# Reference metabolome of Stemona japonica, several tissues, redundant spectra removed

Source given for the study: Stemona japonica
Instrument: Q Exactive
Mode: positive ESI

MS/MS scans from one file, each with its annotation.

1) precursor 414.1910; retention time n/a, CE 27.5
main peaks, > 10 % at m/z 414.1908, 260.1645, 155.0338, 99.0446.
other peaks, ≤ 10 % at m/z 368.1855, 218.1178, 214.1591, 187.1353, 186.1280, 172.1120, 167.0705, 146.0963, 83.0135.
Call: C23H28NO6+; most likely C23H27NO6 as [M+H]+. No structure assigned. Estimated probability 0.95.
Candidates for C23H27NO6 [M+H]+, with the chance of each: COC1=C(C)C(=O)OC1=C1OC2CCCn3c(C4CC(C)C(=O)O4)ccc3C2C1C (35%); C=C1CC(C2CCC34C(=C(C)C(=O)C35OC(=O)C(C)=C5OC)CCCCN24)OC1=O (7%); COC1=C(C)C(=O)OC1=C1OC23OC4CC(C2C1C)N1CCC3C41C=CC=CCO (7%); not listed (51%)

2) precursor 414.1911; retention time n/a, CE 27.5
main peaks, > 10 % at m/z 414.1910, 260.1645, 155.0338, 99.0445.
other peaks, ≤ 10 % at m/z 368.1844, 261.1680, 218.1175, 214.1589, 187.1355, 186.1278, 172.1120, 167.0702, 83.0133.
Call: C23H28NO6+; most likely C23H27NO6 as [M+H]+. No structure assigned. Estimated probability 0.95.
Candidates for C23H27NO6 [M+H]+, with the chance of each: COC1=C(C)C(=O)OC1=C1OC2CCCn3c(C4CC(C)C(=O)O4)ccc3C2C1C (35%); C=C1CC(C2CCC34C(=C(C)C(=O)C35OC(=O)C(C)=C5OC)CCCCN24)OC1=O (7%); COC1=C(C)C(=O)OC1=C1OC23OC4CC(C2C1C)N1CCC3C41C=CC=CCO (7%); not listed (51%)

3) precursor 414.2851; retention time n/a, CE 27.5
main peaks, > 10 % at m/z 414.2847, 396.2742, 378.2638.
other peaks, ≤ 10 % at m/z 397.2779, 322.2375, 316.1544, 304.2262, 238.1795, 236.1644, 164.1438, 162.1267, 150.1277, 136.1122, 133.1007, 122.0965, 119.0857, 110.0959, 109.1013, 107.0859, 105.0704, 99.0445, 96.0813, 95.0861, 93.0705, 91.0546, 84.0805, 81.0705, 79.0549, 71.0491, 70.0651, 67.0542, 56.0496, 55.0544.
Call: C22H40NO6+; most likely C22H39NO6 as [M+H]+. No structure assigned. Estimated probability 0.92.

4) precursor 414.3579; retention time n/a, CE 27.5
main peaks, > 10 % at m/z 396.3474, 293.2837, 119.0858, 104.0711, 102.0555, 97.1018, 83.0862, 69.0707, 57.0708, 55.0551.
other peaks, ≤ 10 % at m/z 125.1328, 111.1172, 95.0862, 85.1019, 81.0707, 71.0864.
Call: The ion is C24H48NO4+. Class: Carboxylic acids and derivatives. Estimated probability 1.00.

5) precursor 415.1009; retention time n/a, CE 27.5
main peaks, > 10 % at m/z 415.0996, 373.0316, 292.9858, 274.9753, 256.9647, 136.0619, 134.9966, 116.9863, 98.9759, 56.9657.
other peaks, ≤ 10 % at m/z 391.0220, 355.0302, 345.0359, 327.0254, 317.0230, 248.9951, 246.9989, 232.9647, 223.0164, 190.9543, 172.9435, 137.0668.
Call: Unassigned.

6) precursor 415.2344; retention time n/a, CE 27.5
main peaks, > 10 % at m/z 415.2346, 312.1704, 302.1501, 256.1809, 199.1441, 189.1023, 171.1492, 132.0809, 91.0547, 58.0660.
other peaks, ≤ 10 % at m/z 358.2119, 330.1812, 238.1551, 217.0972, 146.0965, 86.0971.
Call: C22H30N4O4, seen as [M+H]+. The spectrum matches Tentoxin, CC(C)CC1NC(=O)C(C)N(C)C(=O)CNC(=O)C(=Cc2ccccc2)N(C)C1=O (MSI level 2). Regioisomers cannot be ruled out by MS2. Belongs to Organic acids and derivatives > Carboxylic acids and derivatives.

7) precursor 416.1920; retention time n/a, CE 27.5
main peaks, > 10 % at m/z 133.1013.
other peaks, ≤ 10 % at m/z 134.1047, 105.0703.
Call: C19H30NO9+; most likely C19H26O9 as [M+NH4]+. No structure assigned. Estimated probability 0.98.
Candidates for C19H26O9 [M+NH4]+, with the chance of each: CC(C)c1ccc(COC2OC(COC(=O)CC(=O)O)C(O)C(O)C2O)cc1 (in silico) (16%); not listed (84%)

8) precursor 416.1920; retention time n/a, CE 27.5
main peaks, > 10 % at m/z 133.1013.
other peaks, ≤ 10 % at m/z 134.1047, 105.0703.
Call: C19H30NO9+; most likely C19H26O9 as [M+NH4]+. No structure assigned. Estimated probability 0.98.
Candidates for C19H26O9 [M+NH4]+, with the chance of each: CC(C)c1ccc(COC2OC(COC(=O)CC(=O)O)C(O)C(O)C2O)cc1 (in silico) (16%); not listed (84%)

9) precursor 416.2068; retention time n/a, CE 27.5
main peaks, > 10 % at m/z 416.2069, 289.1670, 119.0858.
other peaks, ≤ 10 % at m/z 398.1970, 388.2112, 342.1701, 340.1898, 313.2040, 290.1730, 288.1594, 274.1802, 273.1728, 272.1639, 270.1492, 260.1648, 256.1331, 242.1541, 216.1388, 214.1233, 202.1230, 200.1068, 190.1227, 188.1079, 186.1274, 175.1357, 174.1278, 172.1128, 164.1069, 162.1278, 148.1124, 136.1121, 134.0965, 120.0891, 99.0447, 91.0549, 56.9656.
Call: C23H30NO6+; most likely C23H29NO6 as [M+H]+. No structure assigned. Class: Azepanes. Estimated probability 0.94.
Candidates for C23H29NO6 [M+H]+, with the chance of each: Protostemotinine, COC1=C(C)C(=O)OC12C(=O)C(C)=C1CCCCN3C(C4CC(C)C(=O)O4)CCC132 (15%); not listed (85%)

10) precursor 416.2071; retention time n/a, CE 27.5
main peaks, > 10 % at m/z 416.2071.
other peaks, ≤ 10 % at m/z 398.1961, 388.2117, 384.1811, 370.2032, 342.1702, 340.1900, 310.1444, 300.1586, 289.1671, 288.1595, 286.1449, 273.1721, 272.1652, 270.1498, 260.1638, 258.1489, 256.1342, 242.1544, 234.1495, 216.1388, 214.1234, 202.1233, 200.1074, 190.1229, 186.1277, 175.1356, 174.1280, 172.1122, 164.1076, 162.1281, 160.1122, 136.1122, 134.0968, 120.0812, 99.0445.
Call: C23H30NO6+; most likely C23H29NO6 as [M+H]+. No structure assigned. Class: Azepanes. Estimated probability 0.96.
Candidates for C23H29NO6 [M+H]+, with the chance of each: Protostemotinine, COC1=C(C)C(=O)OC12C(=O)C(C)=C1CCCCN3C(C4CC(C)C(=O)O4)CCC132 (15%); not listed (85%)

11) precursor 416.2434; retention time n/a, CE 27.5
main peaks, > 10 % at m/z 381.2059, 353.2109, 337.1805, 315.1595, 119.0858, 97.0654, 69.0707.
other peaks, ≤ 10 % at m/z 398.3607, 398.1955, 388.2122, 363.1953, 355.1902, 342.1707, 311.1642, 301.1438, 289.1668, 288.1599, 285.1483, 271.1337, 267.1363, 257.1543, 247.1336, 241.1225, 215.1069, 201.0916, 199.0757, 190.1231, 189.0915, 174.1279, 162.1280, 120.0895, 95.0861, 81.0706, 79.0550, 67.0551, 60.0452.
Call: Peaks explained: 381.2059 C24H29O4+, 119.0858 C9H11+, 97.0654 C6H9O+. C24H34NO5+; most likely C24H30O5 as [M+NH4]+. No structure assigned. Estimated probability 0.96.

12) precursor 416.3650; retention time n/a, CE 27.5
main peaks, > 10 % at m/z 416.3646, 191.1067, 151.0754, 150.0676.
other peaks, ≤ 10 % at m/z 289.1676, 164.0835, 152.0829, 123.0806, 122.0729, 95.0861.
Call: Not annotated.

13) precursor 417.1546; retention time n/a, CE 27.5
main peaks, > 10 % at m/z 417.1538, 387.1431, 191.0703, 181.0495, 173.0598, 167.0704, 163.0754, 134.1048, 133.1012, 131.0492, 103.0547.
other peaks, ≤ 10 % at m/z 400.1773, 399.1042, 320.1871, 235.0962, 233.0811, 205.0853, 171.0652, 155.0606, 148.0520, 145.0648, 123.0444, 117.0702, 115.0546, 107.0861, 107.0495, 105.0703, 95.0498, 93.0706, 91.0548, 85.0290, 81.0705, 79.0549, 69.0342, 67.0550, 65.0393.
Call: The ion is C22H25O8+. Estimated probability 0.97.

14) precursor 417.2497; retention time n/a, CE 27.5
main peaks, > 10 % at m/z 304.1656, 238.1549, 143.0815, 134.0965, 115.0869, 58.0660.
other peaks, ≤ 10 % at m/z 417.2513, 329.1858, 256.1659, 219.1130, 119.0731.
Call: C22H33N4O4+; most likely C22H32N4O4 as [M+H]+. No structure assigned. Class: Carboxylic acids and derivatives. Estimated probability 1.00.
Candidates for C22H32N4O4 [M+H]+, with the chance of each: CC(C)CC1N=C(O)C(C)N(C)C(=O)CN=C(O)C(Cc2ccccc2)N(C)C1=O (14%); CC(C)CC1NC(=O)C(Cc2ccccc2)N(C)C(=O)CNC(=O)C(C)N(C)C1=O (in silico) (3%); not listed (83%)

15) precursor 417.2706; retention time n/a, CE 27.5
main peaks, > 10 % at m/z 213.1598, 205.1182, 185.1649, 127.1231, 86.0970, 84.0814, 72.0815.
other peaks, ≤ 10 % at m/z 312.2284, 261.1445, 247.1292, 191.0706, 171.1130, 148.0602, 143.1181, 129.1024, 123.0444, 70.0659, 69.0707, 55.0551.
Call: Main product ions: 86.0970 C5H12N+, 84.0814 C5H10N+, 72.0815 C4H10N+. C19H37N4O6+; most likely C19H36N4O6 as [M+H]+. No structure assigned. Class: Polypeptides. Estimated probability 0.94.

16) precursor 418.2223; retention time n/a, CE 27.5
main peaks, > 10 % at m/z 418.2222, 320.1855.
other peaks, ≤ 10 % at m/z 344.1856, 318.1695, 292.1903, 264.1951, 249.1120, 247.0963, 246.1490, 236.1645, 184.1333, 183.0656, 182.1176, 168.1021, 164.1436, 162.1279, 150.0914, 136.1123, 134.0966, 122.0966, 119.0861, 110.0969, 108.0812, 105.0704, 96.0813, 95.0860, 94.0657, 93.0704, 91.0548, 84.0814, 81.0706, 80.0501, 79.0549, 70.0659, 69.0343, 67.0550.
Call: [M+H]+ of C23H31NO6; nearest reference COc1c(C2=C(C)C3C(CCCN4C(C5CC(C)C(=O)O5)CCC34)O2)oc(O)c1C, or a close isomer.

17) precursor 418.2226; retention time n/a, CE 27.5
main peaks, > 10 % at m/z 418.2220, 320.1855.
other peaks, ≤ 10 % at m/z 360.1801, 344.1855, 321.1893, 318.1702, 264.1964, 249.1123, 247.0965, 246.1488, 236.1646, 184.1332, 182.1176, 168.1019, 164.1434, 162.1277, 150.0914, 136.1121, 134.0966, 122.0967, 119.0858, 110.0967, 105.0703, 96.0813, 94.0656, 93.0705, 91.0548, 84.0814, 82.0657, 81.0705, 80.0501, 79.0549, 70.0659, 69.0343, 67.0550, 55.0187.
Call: [M+H]+ of C23H31NO6; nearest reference COc1c(C2=C(C)C3C(CCCN4C(C5CC(C)C(=O)O5)CCC34)O2)oc(O)c1C, or a close isomer.

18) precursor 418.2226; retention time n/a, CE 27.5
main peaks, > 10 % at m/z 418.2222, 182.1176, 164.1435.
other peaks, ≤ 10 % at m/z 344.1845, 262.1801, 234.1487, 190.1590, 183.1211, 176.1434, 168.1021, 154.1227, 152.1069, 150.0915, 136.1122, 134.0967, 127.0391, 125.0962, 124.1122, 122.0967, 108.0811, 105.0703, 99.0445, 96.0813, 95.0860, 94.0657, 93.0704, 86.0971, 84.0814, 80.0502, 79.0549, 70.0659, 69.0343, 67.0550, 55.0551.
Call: The ion is C23H32NO6+. Estimated probability 1.00.
